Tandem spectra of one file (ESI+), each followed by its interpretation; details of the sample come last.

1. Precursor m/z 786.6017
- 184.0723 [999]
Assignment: Composition C44H85NO8P+; not identified further. tR 13.4 min. Collision energy 27.
Peak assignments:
  m/z 184.0723 C5H15NO4P+

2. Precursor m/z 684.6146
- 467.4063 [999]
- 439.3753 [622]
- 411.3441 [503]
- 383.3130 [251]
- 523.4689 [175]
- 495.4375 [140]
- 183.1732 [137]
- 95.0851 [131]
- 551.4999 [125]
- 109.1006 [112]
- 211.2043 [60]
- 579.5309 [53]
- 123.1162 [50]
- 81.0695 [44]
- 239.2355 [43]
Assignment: triacylglycerol; TG 38:0; C41H78O6; [M+NH4]+. Only the total of carbons and double bonds is known. tR 13.6 min. Collision energy 27.
Peak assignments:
  m/z 81.0695 C6H9+
  m/z 95.0851 C7H11+
  m/z 109.1006 C8H13+
  m/z 123.1162 C9H15+
  m/z 183.1732 C12H23O+
  m/z 211.2043 C14H27O+
  m/z 239.2355 C16H31O+
  m/z 383.3130 C23H43O4+
  m/z 411.3441 C25H47O4+
  m/z 439.3753 C27H51O4+
  m/z 467.4063 C29H55O4+
  m/z 495.4375 C31H59O4+
  m/z 523.4689 C33H63O4+
  m/z 551.4999 C35H67O4+
  m/z 579.5309 C37H71O4+

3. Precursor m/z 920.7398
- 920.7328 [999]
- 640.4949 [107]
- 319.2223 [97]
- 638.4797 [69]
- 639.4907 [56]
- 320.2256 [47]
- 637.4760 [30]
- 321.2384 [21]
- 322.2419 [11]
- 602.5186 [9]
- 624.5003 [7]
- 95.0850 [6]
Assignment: No annotation. tR 13.6 min. Collision energy 27.

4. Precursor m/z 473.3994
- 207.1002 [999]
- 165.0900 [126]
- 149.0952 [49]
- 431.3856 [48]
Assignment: [M+H]+, C31H52O3, CC(=O)Oc1c(C)c(C)c2c(c1C)CCC(C)(CCCC(C)CCCC(C)CCCC(C)C)O2, alpha-TOCHOPHERYL ACETATE [level 2] Chain isomers are possible. tR 13.6 min. Collision energy 27.
Peak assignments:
  m/z 149.0952 C10H13O+
  m/z 165.0900 C10H13O2+
  m/z 207.1002 C12H15O3+
  m/z 431.3856 C29H51O2+ loss of C2H2O

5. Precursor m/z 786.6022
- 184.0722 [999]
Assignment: Composition C44H85NO8P+; not identified further. tR 13.6 min. Collision energy 27.
Peak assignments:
  m/z 184.0722 C5H15NO4P+

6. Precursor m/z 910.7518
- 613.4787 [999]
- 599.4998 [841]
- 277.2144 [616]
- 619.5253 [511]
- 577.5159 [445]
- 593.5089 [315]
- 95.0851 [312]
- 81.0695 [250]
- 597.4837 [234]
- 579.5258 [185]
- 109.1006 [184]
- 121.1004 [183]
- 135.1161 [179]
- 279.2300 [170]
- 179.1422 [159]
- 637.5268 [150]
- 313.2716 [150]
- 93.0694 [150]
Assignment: Ion formula probably C57H100NO7+. tR 13.5 min. Collision energy 27.
Peak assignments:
  m/z 81.0695 C6H9+
  m/z 93.0694 C7H9+
  m/z 95.0851 C7H11+
  m/z 109.1006 C8H13+
  m/z 121.1004 C9H13+
  m/z 135.1161 C10H15+
  m/z 179.1422 C12H19O+
  m/z 277.2144 C18H29O2+
  m/z 279.2300 C18H31O2+
  m/z 313.2716 C19H37O3+
  m/z 577.5159 C37H69O4+
  m/z 593.5089 C37H69O5+
  m/z 597.4837 C39H65O4+
  m/z 599.4998 C39H67O4+
  m/z 613.4787 C39H65O5+
  m/z 619.5253 C39H71O5+

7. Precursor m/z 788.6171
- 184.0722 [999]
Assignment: Likely formula C44H86NO8P ([M+H]+, ion C44H87NO8P+). tR 13.5 min. Collision energy 27.
Peak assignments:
  m/z 184.0722 C5H15NO4P+

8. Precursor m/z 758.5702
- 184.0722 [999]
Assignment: PC 34:2, C42H80NO8P, [M+H]+; phosphatidylcholine by its class-specific fragments. Sum composition; the individual chains are not resolved. tR 13.6 min. Collision energy 27.
Peak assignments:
  m/z 184.0722 C5H15NO4P+

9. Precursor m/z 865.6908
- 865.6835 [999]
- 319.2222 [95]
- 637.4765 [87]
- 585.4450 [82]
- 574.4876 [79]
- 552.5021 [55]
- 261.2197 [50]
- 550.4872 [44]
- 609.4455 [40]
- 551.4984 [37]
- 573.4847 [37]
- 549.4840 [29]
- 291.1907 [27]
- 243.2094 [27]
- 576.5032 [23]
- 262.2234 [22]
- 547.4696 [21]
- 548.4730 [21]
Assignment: Ion formula probably C53H94NaO7+. tR 13.6 min. Collision energy 27.
Peak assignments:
  m/z 243.2094 C18H27+
  m/z 291.1907 C16H28NaO3+
  m/z 609.4455 C37H62NaO5+
  m/z 637.4765 C39H66NaO5+
  m/z 865.6835 C53H94NaO7+ (precursor)

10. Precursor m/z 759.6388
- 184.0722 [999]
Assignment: Lipid SM 38:1;O2 (C43H87N2O6P, [M+H]+); chains and positions are not fixed. tR 13.6 min. Collision energy 27.
Peak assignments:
  m/z 184.0722 C5H15NO4P+

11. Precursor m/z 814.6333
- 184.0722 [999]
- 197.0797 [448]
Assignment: Likely formula C46H88NO8P ([M+H]+, ion C46H89NO8P+). Class: Glycerophospholipids. tR 13.5 min. Collision energy 27.
Peak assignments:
  m/z 184.0722 C5H15NO4P+
  m/z 197.0797 C10H13O4+

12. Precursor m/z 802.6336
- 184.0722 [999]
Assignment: Lipid: PC 37:1 (C45H88NO8P, [M+H]+). tR 13.6 min. Collision energy 27.
Peak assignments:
  m/z 184.0722 C5H15NO4P+

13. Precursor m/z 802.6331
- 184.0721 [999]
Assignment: [M+H]+ of PC 37:1, C45H88NO8P (rule-based lipid annotation). tR 13.4 min. Collision energy 27.
Peak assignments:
  m/z 184.0721 C5H15NO4P+

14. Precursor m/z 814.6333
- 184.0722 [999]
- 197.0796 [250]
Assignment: Level 3: PC 38:2 | C46H88NO8P | [M+H]+. tR 13.6 min. Collision energy 27.
Peak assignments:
  m/z 184.0722 C5H15NO4P+
  m/z 197.0796 C10H13O4+

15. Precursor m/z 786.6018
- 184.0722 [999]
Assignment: Composition C44H85NO8P+; not identified further. Class: Glycerophospholipids. tR 13.5 min. Collision energy 27.
Peak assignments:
  m/z 184.0722 C5H15NO4P+

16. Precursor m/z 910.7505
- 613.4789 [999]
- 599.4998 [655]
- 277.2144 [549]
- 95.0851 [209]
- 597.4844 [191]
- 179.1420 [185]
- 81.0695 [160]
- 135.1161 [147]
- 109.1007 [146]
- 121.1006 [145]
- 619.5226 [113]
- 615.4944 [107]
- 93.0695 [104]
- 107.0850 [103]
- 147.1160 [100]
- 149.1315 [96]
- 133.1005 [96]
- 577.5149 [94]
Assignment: Ion formula probably C57H100NO7+. tR 13.4 min. Collision energy 27.
Peak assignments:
  m/z 81.0695 C6H9+
  m/z 93.0695 C7H9+
  m/z 95.0851 C7H11+
  m/z 107.0850 C8H11+
  m/z 109.1007 C8H13+
  m/z 121.1006 C9H13+
  m/z 133.1005 C10H13+
  m/z 135.1161 C10H15+
  m/z 147.1160 C11H15+
  m/z 149.1315 C11H17+
  m/z 179.1420 C12H19O+
  m/z 277.2144 C18H29O2+
  m/z 577.5149 C37H69O4+
  m/z 597.4844 C39H65O4+
  m/z 599.4998 C39H67O4+
  m/z 613.4789 C39H65O5+
  m/z 615.4944 C39H67O5+
  m/z 619.5226 C39H71O5+

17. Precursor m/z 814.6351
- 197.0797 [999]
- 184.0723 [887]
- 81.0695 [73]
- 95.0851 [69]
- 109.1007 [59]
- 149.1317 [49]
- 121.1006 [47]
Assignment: Likely formula C46H88NO8P ([M+H]+, ion C46H89NO8P+). tR 13.4 min. Collision energy 27.
Peak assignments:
  m/z 81.0695 C6H9+
  m/z 95.0851 C7H11+
  m/z 109.1007 C8H13+
  m/z 121.1006 C9H13+
  m/z 149.1317 C11H17+
  m/z 184.0723 C5H15NO4P+
  m/z 197.0797 C10H13O4+

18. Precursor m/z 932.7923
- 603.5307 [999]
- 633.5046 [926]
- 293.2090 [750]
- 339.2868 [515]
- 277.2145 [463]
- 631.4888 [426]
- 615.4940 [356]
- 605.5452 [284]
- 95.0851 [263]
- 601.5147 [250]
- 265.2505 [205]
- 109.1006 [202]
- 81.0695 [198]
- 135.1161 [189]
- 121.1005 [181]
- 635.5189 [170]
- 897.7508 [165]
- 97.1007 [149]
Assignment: Ion formula probably C57H106NO8+. tR 13.6 min. Collision energy 27.
Peak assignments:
  m/z 81.0695 C6H9+
  m/z 95.0851 C7H11+
  m/z 97.1007 C7H13+
  m/z 109.1006 C8H13+
  m/z 121.1005 C9H13+
  m/z 135.1161 C10H15+
  m/z 265.2505 C18H33O+
  m/z 277.2145 C18H29O2+
  m/z 293.2090 C18H29O3+
  m/z 339.2868 C21H39O3+
  m/z 601.5147 C39H69O4+
  m/z 603.5307 C39H71O4+
  m/z 605.5452 C39H73O4+
  m/z 615.4940 C39H67O5+
  m/z 631.4888 C39H67O6+
  m/z 633.5046 C39H69O6+
  m/z 635.5189 C39H71O6+
  m/z 897.7508 C57H101O7+ loss of H2O + NH3

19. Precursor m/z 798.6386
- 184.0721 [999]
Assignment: Likely formula C46H88NO7P ([M+H]+, ion C46H89NO7P+). tR 13.6 min. Collision energy 27.
Peak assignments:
  m/z 184.0721 C5H15NO4P+

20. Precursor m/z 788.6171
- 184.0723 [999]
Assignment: Likely formula C44H86NO8P ([M+H]+, ion C44H87NO8P+). tR 13.4 min. Collision energy 27.
Peak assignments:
  m/z 184.0723 C5H15NO4P+

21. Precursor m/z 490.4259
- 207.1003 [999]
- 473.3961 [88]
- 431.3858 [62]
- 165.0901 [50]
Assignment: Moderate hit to alpha-TOCHOPHERYL ACETATE, CC(=O)Oc1c(C)c(C)c2c(c1C)CCC(C)(CCCC(C)CCCC(C)CCCC(C)C)O2; C31H52O3 as [M+NH4]+. The formula is firmer than the structure. Chain, branch and double-bond positions are not determined. tR 13.6 min. Collision energy 27.
Peak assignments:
  m/z 165.0901 C10H13O2+
  m/z 207.1003 C12H15O3+
  m/z 431.3858 C29H51O2+ loss of C2H5NO

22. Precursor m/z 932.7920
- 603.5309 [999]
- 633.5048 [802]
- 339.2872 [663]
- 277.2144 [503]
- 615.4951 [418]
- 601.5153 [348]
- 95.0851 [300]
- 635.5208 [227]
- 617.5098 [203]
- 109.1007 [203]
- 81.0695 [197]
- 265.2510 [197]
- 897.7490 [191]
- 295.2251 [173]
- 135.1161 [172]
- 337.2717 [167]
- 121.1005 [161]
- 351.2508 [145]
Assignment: Ion formula probably C57H106NO8+. tR 13.5 min. Collision energy 27.
Peak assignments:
  m/z 81.0695 C6H9+
  m/z 95.0851 C7H11+
  m/z 109.1007 C8H13+
  m/z 121.1005 C9H13+
  m/z 135.1161 C10H15+
  m/z 265.2510 C18H33O+
  m/z 277.2144 C18H29O2+
  m/z 295.2251 C18H31O3+
  m/z 337.2717 C21H37O3+
  m/z 339.2872 C21H39O3+
  m/z 351.2508 C21H35O4+
  m/z 601.5153 C39H69O4+
  m/z 603.5309 C39H71O4+
  m/z 615.4951 C39H67O5+
  m/z 617.5098 C39H69O5+
  m/z 633.5048 C39H69O6+
  m/z 635.5208 C39H71O6+
  m/z 897.7490 C57H101O7+ loss of H2O + NH3

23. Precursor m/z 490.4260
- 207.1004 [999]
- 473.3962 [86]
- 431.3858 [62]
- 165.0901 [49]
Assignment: Tentative: alpha-TOCHOPHERYL ACETATE (C31H52O3, [M+NH4]+), CC(=O)Oc1c(C)c(C)c2c(c1C)CCC(C)(CCCC(C)CCCC(C)CCCC(C)C)O2, or a close isomer. Chain isomers are possible. tR 13.5 min. Collision energy 27.
Peak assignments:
  m/z 165.0901 C10H13O2+
  m/z 207.1004 C12H15O3+
  m/z 431.3858 C29H51O2+ loss of C2H5NO

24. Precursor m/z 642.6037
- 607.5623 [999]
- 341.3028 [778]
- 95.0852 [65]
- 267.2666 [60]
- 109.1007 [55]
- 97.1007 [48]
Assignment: DG 18:0_18:0, C39H76O5, [M+NH4]+; diacylglycerol by its class-specific fragments. tR 13.5 min. Collision energy 27.
Peak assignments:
  m/z 95.0852 C7H11+
  m/z 97.1007 C7H13+
  m/z 109.1007 C8H13+
  m/z 267.2666 C18H35O+
  m/z 341.3028 C21H41O3+
  m/z 607.5623 C39H75O4+ loss of H2O + NH3

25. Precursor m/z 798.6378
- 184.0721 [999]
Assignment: Likely formula C46H88NO7P ([M+H]+, ion C46H89NO7P+). Class: Glycerophospholipids. tR 13.5 min. Collision energy 27.
Peak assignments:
  m/z 184.0721 C5H15NO4P+

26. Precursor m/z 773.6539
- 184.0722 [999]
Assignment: sphingomyelin; SM 39:1;O2; C44H89N2O6P; [M+H]+. tR 13.5 min. Collision energy 27.
Peak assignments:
  m/z 184.0722 C5H15NO4P+

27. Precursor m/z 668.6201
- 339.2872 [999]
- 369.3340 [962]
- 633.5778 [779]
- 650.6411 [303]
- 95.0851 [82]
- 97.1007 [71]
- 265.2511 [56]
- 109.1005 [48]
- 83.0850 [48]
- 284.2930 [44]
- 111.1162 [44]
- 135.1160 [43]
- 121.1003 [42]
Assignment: Level 3: DG 18:1_20:0 | C41H78O5 | [M+NH4]+. tR 13.6 min. Collision energy 27.
Peak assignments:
  m/z 83.0850 C6H11+
  m/z 95.0851 C7H11+
  m/z 97.1007 C7H13+
  m/z 109.1005 C8H13+
  m/z 111.1162 C8H15+
  m/z 121.1003 C9H13+
  m/z 135.1160 C10H15+
  m/z 265.2511 C18H33O+
  m/z 284.2930 C18H38NO+
  m/z 339.2872 C21H39O3+
  m/z 369.3340 C23H45O3+
  m/z 633.5778 C41H77O4+ loss of H2O + NH3

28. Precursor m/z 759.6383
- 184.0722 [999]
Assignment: Lipid SM 38:1;O2 (C43H87N2O6P, [M+H]+); chains and positions are not fixed. tR 13.4 min. Collision energy 27.
Peak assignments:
  m/z 184.0722 C5H15NO4P+

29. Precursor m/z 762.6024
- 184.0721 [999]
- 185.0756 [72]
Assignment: Fragments are those of a phosphatidylcholine. Mass fits PC 34:0, C42H84NO8P, as [M+H]+. tR 13.5 min. Collision energy 27.
Peak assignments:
  m/z 184.0721 C5H15NO4P+

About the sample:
Organism: Helicoverpa armigera
Acquired on: Thermo Fusion Tribrid Orbitrap
Material: whole larvae
Method: positive mode
Time: mid response (12-24 h)
Medium: artificial diet
Treatment: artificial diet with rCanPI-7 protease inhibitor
This injection: sample source: Mid
Dataset: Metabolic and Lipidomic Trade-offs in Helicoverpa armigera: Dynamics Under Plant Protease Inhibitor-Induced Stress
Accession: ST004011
